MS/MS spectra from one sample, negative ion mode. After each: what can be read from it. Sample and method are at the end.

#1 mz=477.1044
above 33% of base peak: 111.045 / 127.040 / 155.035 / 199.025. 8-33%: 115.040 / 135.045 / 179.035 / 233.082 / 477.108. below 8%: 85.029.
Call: Assigned ions: 233.082 C13H13O4-, 199.025 C8H7O6-, 155.035 C7H7O4-, 135.045 C8H7O2-, 127.040 C6H7O3-, 111.045 C6H7O2-. Ion formula probably C22H21O12-. (p = 0.72). Collision energy 27.5.

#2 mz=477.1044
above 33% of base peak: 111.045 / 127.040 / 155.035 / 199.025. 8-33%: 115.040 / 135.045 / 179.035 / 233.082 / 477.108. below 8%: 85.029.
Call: Ion formula probably C22H21O12-. (p = 0.72). Collision energy 27.5.

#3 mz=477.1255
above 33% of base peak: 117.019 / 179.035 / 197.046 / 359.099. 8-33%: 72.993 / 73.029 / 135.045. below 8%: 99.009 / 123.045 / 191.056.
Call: Peaks explained: 359.099 C15H19O10-, 197.046 C9H9O5-. Ion formula probably C19H25O14-. (p = 0.70). Collision energy 27.5.

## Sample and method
Organism listed for the study: Coptis chinensis
Mass spectrometer: Q Exactive
Project: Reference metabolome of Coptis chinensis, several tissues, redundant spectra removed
